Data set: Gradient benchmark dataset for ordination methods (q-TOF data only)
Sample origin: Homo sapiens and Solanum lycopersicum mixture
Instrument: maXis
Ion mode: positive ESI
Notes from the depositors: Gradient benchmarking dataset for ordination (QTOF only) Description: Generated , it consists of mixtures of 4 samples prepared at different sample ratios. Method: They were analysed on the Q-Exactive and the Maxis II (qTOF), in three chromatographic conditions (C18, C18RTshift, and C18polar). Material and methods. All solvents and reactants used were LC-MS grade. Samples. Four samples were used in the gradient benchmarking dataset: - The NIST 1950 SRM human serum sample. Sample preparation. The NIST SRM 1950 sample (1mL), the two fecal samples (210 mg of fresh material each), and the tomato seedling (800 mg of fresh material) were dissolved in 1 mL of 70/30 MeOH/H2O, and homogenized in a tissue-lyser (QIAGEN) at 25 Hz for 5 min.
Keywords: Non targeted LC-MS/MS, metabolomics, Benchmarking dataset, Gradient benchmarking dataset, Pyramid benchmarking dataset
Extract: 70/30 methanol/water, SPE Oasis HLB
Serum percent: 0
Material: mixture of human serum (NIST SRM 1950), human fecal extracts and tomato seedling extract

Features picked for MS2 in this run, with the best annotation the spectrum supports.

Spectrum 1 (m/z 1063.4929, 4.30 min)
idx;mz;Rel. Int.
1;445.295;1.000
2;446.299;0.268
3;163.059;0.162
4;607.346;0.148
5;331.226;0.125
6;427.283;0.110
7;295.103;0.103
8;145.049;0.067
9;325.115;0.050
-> C50H79O24+; most likely C50H78O24 as [M+H]+. No structure assigned. Estimated probability 0.97.
Ranked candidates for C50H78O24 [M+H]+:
0.30 CC1CCC2(OC1)OC1CC3C4CCC5CC(OC6OC(CO)C(OC7OC(CO)C(O)C(OC8OCC(O)C(O)C8O)C7OC7OC(CO)C(O)C(O)C7O)C(O)C6O)C(O)CC5(C)C4=CC(=O)C3(C)C1C2C
0.70 other
Peak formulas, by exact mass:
145.049: C6H9O4+
163.059: C6H11O5+
295.103: C11H19O9+
331.226: C21H31O3+
427.283: C27H39O4+
445.295: C27H41O5+
607.346: C33H51O10+

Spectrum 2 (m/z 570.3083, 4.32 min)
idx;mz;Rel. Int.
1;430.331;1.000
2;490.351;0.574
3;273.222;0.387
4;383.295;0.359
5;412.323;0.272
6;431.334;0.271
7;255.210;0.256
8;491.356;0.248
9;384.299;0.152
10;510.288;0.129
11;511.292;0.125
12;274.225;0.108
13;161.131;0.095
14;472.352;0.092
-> C29H48NO8S+; most likely C29H47NO8S as [M+H]+. No structure assigned. Estimated probability 0.92.
Peak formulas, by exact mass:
255.210: C19H27+
273.222: C19H29O+
430.331: C27H44NO3+
490.351: C29H48NO5+ (SO3 lost)
510.288: C27H44NO6S+ (C2H4O2 lost)

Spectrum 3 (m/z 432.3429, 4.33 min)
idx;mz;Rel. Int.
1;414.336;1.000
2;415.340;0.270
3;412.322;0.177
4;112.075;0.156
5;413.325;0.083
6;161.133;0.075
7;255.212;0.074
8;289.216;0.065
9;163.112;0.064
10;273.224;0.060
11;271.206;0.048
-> C27H46NO3+; most likely C27H45NO3 as [M+H]+. No structure assigned. Estimated probability 0.95.
Ranked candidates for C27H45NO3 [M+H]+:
0.11 CC1CNC2C(C)C3C(CC4C5CCC6CC(O)CCC6(C)C5CCC43C)OC2(O)C1
0.06 CC1CNC2(CC1O)OC1CC3C4CCC5CC(O)CCC5(C)C4CCC3(C)C1C2C
0.04 Peimine, CC1CCC2N(C1)CC1C3CC4C(CC(O)C5CC(O)CCC54C)C3CCC1C2(C)O
0.79 other
Peak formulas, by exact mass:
161.133: C12H17+
163.112: C11H15O+
271.206: C19H27O+
289.216: C19H29O2+
414.336: C27H44NO2+ (H2O lost)

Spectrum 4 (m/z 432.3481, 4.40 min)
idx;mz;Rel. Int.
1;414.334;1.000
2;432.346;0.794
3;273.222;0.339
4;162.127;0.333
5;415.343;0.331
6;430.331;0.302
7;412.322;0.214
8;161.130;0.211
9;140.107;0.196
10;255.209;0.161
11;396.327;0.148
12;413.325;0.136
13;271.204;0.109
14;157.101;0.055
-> C27H46NO3+; most likely C27H45NO3 as [M+H]+. No structure assigned. Estimated probability 0.96.
Ranked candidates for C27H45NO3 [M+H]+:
0.08 CC1CNC2C(C)C3C(CC4C5CCC6CC(O)CCC6(C)C5CCC43C)OC2(O)C1
0.03 CC1CNC2(OC3CC4C5CCC6CC(O)CCC6(C)C5CCC4(C)C3C2C)C(O)C1
0.89 other
Peak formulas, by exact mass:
140.107: C8H14NO+
157.101: C12H13+
162.127: C11H16N+
255.209: C19H27+
273.222: C19H29O+
396.327: C27H42NO+ (2 H2O lost)
414.334: C27H44NO2+ (H2O lost)
415.343: C27H45NO2+•
432.346: precursor

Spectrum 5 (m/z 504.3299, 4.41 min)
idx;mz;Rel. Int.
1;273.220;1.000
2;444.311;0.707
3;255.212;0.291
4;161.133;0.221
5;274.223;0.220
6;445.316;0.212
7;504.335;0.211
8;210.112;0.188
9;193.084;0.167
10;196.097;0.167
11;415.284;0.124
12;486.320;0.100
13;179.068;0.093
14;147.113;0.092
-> C29H46NO6+; most likely C29H45NO6 as [M+H]+. No structure assigned. Estimated probability 0.93.
Ranked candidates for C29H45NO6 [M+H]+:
0.11 CC(=O)OC1CC(C(=O)O)CNC12OC1CC3C4CCC5CC(O)CCC5(C)C4CCC3(C)C1C2C (in silico)
0.89 other
Peak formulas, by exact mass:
161.133: C12H17+
196.097: C10H14NO3+
210.112: C11H16NO3+
273.220: C19H29O+
415.284: C26H39O4+ (C3H7NO2 lost)
444.311: C27H42NO4+ (C2H4O2 lost)
486.320: C29H44NO5+ (H2O lost)
504.335: precursor
